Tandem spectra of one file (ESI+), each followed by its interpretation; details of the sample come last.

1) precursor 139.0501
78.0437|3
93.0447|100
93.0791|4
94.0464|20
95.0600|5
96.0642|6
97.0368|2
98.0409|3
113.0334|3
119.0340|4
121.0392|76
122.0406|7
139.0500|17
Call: Likely formula C6H6N2O2 ([M+H]+, ion C6H7N2O2+). Elutes at 0.3 min.
Ranked candidates for C6H6N2O2 [M+H]+: Urocanic acid, O=C(O)C=Cc1cnc[nH]1, p=47%; 3-methanimidoyl-1H-pyrrole-2-carboxylic acid, N=Cc1cc[nH]c1C(=O)O, p=4%; 1H-1,4-diazepine-7-carboxylic acid, O=C(O)C1=CC=NC=CN1, p=4%; not listed, p=45%
Fragment ions: 139.0500 = C6H7N2O2+ precursor; 121.0392 = C6H5N2O+; 95.0600 = C5H7N2+; 93.0447 = C5H5N2+

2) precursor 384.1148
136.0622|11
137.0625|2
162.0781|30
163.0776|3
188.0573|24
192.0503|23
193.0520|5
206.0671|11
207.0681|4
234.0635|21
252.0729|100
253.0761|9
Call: Neutral formula C14H17N5O8 ([M+H]+); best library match S-N6-succinyladenosine, SMILES C1(O)C(O)C(CO)OC1n1cnc2c(NC(CC(=O)O)C(=O)O)ncnc21. Elutes at 0.6 min.
Fragment ions: 252.0729 = C9H10N5O4+ (*n1cnc2c(NC(CC(=O)O)C(=O)O)ncnc21); 234.0635 = C11H10N2O4+•; 206.0671 = C8H8N5O2+; 192.0503 = C6H10NO6+; 188.0573 = C8H6N5O+; 162.0781 = C7H8N5+; 136.0622 = C5H6N5+ protonated adenine

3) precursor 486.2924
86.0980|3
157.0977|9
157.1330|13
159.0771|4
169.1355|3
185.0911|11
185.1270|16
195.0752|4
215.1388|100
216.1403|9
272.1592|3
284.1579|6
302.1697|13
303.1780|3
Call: Likely formula C22H39N5O7 ([M+H]+, ion C22H40N5O7+). Elutes at 2.7 min.
Ranked candidates for C22H39N5O7 [M+H]+: CC(C)CC(N)C(=O)NC(C)C(=O)NC(CO)C(=O)N1CCCC1C(=O)NC(C(=O)O)C(C)C (in silico), p=9%; CC(C)CC(NC(=O)C(C)N)C(=O)NC(CO)C(=O)N1CCCC1C(=O)NC(C(=O)O)C(C)C (in silico), p=3%; not listed, p=88%
Fragment ions: 302.1697 = C13H24N3O5+; 215.1388 = C10H19N2O3+; 185.0911 = C8H13N2O3+; 157.1330 = C8H17N2O+; 157.0977 = C7H13N2O2+

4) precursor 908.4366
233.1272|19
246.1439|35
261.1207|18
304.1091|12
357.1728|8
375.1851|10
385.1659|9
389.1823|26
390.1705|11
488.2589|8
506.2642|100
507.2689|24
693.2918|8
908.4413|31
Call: No confident match or formula. Elutes at 3.1 min.

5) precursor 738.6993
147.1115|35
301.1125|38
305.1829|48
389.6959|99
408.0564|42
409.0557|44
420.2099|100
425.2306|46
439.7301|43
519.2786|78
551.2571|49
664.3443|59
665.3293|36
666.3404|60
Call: Not annotated. Elutes at 3.4 min.

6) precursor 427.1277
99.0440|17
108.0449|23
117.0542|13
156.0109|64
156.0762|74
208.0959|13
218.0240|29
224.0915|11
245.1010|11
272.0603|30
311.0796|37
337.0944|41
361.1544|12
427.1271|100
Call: Likely formula C17H22N4O7S ([M+H]+, ion C17H23N4O7S+). Class: Benzene and substituted derivatives. Elutes at 3.6 min.
Fragment ions: 427.1271 = C17H23N4O7S+ precursor; 337.0944 = C11H19N3O7S+•; 311.0796 = C12H15N4O4S+; 272.0603 = C14H12N2O2S+•; 245.1010 = C11H17O6+; 224.0915 = C11H14NO4+; 208.0959 = C11H14NO3+; 156.0762 = C6H10N3O2+; 156.0109 = C6H6NO2S+; 117.0542 = C5H9O3+; 108.0449 = C6H6NO+; 99.0440 = C5H7O2+

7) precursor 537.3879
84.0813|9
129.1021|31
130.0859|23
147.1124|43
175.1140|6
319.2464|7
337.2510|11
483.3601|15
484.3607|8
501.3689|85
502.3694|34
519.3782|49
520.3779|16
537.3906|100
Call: Likely formula C30H52N2O6 ([M+H]+, ion C30H53N2O6+). Elutes at 4.0 min.
Fragment ions: 537.3906 = C30H53N2O6+ precursor; 519.3782 = C30H51N2O5+; 501.3689 = C30H49N2O4+; 319.2464 = C17H35O5+; 147.1124 = C6H15N2O2+; 130.0859 = C6H12NO2+; 129.1021 = C6H13N2O+; 84.0813 = C5H10N+

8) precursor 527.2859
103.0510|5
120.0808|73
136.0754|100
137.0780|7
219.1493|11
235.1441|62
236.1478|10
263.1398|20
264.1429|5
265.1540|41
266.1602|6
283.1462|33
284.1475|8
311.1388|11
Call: Likely formula C28H38N4O6 ([M+H]+, ion C28H39N4O6+). Class: Polypeptides. Elutes at 4.1 min.
Ranked candidates for C28H38N4O6 [M+H]+: CC(C)C(N)C(=O)NC(Cc1ccc(O)cc1)C(=O)NC(Cc1ccccc1)C(=O)NC(C(=O)O)C(C)C (in silico), p=19%; not listed, p=81%
Fragment ions: 311.1388 = C18H19N2O3+; 265.1540 = C14H21N2O3+; 235.1441 = C13H19N2O2+; 219.1493 = C13H19N2O+; 136.0754 = C8H10NO+; 120.0808 = C8H10N+; 103.0510 = C3H7N2O2+

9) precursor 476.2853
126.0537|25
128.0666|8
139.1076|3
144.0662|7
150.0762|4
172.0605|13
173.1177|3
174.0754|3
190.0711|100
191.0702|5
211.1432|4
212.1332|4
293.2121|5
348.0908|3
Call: No confident match or formula. Elutes at 4.2 min.

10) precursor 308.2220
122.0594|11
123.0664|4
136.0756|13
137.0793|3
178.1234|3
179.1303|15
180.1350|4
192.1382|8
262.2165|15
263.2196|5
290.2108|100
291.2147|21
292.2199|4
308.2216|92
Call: Likely formula C18H29NO3 ([M+H]+, ion C18H30NO3+). Class: Pyridines and derivatives. Elutes at 4.2 min.
Fragment ions: 308.2216 = C18H30NO3+ precursor; 290.2108 = C18H28NO2+; 262.2165 = C17H28NO+; 192.1382 = C12H18NO+; 179.1303 = C11H17NO+•; 136.0756 = C8H10NO+; 122.0594 = C7H8NO+

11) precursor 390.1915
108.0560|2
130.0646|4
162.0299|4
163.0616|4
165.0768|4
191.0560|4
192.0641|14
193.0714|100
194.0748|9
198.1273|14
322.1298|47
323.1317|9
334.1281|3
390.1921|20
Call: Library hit: Roquefortine C; C22H23N5O2; [M+H]+; C=CC(C)(C)C12CC3C(O)=NC(=Cc4cnc[nH]4)C(=O)N3C1Nc1ccccc12. Elutes at 4.3 min.
Fragment ions: 390.1921 = C22H24N5O2+ precursor; 322.1298 = C17H16N5O2+ (*C12CC3C(O)=NC(=Cc4cnc[nH]4)C(=O)N3C1Nc1ccccc12); 198.1273 = C14H16N+; 193.0714 = C8H9N4O2+; 192.0641 = C8H8N4O2+•; 191.0560 = C8H7N4O2+; 165.0768 = C7H9N4O+; 163.0616 = C7H7N4O+; 162.0299 = C7H4N3O2+; 130.0646 = C9H8N+; 108.0560 = C5H6N3+

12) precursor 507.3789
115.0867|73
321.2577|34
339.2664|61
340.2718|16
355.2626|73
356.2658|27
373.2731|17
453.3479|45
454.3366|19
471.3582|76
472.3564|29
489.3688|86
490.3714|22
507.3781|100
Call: Likely formula C29H50N2O5 ([M+H]+, ion C29H51N2O5+). Elutes at 4.7 min.
Ranked candidates for C29H50N2O5 [M+H]+: CC(CCC(=O)NC(CCCN)C(=O)O)C1CCC2C3C(O)CC4CCCCC4(C)C3CC(O)C12C (in silico), p=5%; Ornithine-DCA, CC(CCC(=O)NC(CCCN)C(=O)O)C1CCC2C3CCC4CC(O)CCC4(C)C3CC(O)C12C (in silico), p=5%; CC(CCC(=O)NCCCC(N)C(=O)O)C1CCC2C3CCC4CC(O)CCC4(C)C3CC(O)C12C (in silico), p=3%; not listed, p=87%
Fragment ions: 507.3781 = C29H51N2O5+ precursor; 489.3688 = C29H49N2O4+; 471.3582 = C29H47N2O3+; 453.3479 = C29H45N2O2+; 373.2731 = C24H37O3+; 115.0867 = C5H11N2O+

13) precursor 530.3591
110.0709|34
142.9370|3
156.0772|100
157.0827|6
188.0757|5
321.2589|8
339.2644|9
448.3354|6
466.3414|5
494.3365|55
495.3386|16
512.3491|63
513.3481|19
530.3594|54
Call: Neutral formula C30H47N3O5 ([M+H]+); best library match His-DCA, SMILES CC(CCC(=O)NC(Cc1c[nH]cn1)C(=O)O)C1CCC2C3CCC4CC(O)CCC4(C)C3CC(O)C12C. Ambiguous: His-CDCA (CC(CCC(=O)NC(Cc1c[nH]cn1)C(=O)O)C1CCC2C3C(O)CC4CC(O)CCC4(C)C3CCC12C) fits too. Elutes at 4.7 min.
Fragment ions: 530.3594 = C30H48N3O5+ precursor; 512.3491 = C30H46N3O4+; 494.3365 = C30H44N3O3+; 466.3414 = C29H44N3O2+; 156.0772 = C6H10N3O2+; 110.0709 = C5H8N3+

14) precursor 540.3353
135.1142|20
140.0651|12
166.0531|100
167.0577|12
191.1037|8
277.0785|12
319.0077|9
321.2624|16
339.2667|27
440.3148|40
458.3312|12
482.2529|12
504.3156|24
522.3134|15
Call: Ion formula C29H50NO6S+; adduct and structure open. Elutes at 5.1 min.
Fragment ions: 440.3148 = C28H42NO3+; 339.2667 = C24H35O+; 321.2624 = C17H37O5+; 166.0531 = C5H12NO3S+

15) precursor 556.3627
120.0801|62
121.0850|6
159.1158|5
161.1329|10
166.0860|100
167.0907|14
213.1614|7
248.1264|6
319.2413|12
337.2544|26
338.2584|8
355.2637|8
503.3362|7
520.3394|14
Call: Phe-CA, CC(CCC(=O)NC(Cc1ccccc1)C(=O)O)C1CCC2C3C(O)CC4CC(O)CCC4(C)C3CC(O)C12C or a close isomer (C33H49NO6, [M+H]+). Elutes at 5.3 min.
Fragment ions: 503.3362 = C30H47O6+; 355.2637 = C24H35O2+; 319.2413 = C24H31+; 166.0860 = C9H12NO2+; 161.1329 = C12H17+; 159.1158 = C12H15+; 120.0801 = C8H10N+

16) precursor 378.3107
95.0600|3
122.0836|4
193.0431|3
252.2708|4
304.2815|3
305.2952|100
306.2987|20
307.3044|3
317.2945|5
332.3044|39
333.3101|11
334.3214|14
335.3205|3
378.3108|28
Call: Likely formula C22H39N3O2 ([M+H]+, ion C22H40N3O2+). Elutes at 5.5 min.
Ranked candidates for C22H39N3O2 [M+H]+: CCCCCCCCCCCCCCCC1NC(C(=O)O)Cc2[nH]cnc21 (in silico), p=19%; not listed, p=81%
Fragment ions: 378.3108 = C22H40N3O2+ precursor; 334.3214 = C21H40N3+; 332.3044 = C21H38N3+; 317.2945 = C21H37N2+; 305.2952 = C20H37N2+

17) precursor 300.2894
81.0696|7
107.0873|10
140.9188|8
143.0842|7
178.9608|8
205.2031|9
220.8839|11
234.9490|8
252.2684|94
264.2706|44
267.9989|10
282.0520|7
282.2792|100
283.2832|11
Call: Ion formula C18H38NO2+; adduct and structure open. Elutes at 6.0 min.
Fragment ions: 282.2792 = C18H36NO+; 252.2684 = C17H34N+; 81.0696 = C6H9+

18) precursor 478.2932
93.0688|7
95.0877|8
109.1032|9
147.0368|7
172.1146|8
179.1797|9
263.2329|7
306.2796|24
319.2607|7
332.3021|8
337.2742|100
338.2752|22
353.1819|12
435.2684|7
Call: Lipid: LPE 18:2 (C23H44NO7P, [M+H]+). Elutes at 6.2 min.
Fragment ions: 337.2742 = C21H37O3+; 306.2796 = C20H36NO+; 179.1797 = C13H23+; 93.0688 = C7H9+

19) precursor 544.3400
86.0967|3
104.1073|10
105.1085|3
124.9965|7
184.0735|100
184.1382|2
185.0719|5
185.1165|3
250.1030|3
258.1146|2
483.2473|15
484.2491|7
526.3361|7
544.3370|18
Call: [M+H]+ of LPC 20:4, C28H50NO7P (rule-based lipid annotation). Elutes at 6.3 min.
Fragment ions: 544.3370 = C28H51NO7P+ precursor; 184.0735 = C5H15NO4P+; 104.1073 = C5H14NO+

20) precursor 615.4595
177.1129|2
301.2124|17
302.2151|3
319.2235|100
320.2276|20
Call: Ion formula C36H64NaO6+; adduct and structure open. Class: Fatty Acyls. Elutes at 6.5 min.
Fragment ions: 319.2235 = C18H32NaO3+; 301.2124 = C18H30NaO2+

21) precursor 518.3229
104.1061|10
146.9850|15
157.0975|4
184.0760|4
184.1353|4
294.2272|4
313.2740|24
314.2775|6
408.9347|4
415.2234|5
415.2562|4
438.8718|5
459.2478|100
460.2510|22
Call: [M+Na]+ of LPC 16:0, C24H50NO7P. Elutes at 6.6 min.
Fragment ions: 459.2478 = C21H41NaO7P+; 313.2740 = C19H37O3+; 184.0760 = C12H10NO+; 104.1061 = C5H14NO+

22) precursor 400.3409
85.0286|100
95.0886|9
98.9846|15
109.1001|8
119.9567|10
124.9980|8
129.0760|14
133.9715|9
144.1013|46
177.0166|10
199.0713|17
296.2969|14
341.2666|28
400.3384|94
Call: CAR 16:0, C23H45NO4, [M+H]+; acylcarnitine by its class-specific fragments. Elutes at 6.7 min.
Fragment ions: 400.3384 = C23H46NO4+ precursor; 144.1013 = C7H14NO2+; 109.1001 = C8H13+; 85.0286 = C4H5O2+

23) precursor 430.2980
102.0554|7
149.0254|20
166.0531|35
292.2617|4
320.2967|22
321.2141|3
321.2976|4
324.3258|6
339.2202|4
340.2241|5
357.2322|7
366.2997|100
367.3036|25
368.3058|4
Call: Likely formula C23H43NO4S ([M+H]+, ion C23H44NO4S+). Elutes at 7.1 min.
Fragment ions: 366.2997 = C22H40NO3+; 324.3258 = C21H42NO+; 166.0531 = C5H12NO3S+; 102.0554 = C4H8NO2+

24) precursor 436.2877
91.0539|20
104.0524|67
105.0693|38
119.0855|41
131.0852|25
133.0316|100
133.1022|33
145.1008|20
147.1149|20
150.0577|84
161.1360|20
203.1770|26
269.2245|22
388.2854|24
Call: Likely formula C25H41NO3S ([M+H]+, ion C25H42NO3S+). Elutes at 7.7 min.
Fragment ions: 388.2854 = C24H38NO3+; 161.1360 = C9H21S+; 150.0577 = C5H12NO2S+; 145.1008 = C11H13+; 133.0316 = C5H9O2S+; 131.0852 = C10H11+; 119.0855 = C9H11+; 105.0693 = C8H9+; 104.0524 = C4H10NS+; 91.0539 = C7H7+

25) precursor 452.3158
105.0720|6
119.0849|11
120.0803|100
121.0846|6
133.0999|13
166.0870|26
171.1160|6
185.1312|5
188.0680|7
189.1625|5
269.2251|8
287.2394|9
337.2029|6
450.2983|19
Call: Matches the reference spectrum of FA 20:4 amide of phenylalanine: C29H41NO3, ion [M+H]+. Elutes at 7.9 min.
Fragment ions: 269.2251 = C20H29+; 171.1160 = C13H15+; 166.0870 = C9H12NO2+; 120.0803 = C8H10N+; 119.0849 = C9H11+

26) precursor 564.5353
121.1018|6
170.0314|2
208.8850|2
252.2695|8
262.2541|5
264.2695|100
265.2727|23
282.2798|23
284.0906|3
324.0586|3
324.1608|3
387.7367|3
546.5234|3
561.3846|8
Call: [M+H]+ of Cer 18:1;O2/18:1, C36H69NO3 (rule-based lipid annotation). Elutes at 10.5 min.
Fragment ions: 282.2798 = C18H36NO+; 121.1018 = C9H13+

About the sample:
Species: Mus musculus
Mass spectrometer: impact
Material: caecum tissue
Health: healthy
Method: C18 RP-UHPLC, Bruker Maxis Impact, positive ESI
Extract: methanol-water (1:1)
Dataset: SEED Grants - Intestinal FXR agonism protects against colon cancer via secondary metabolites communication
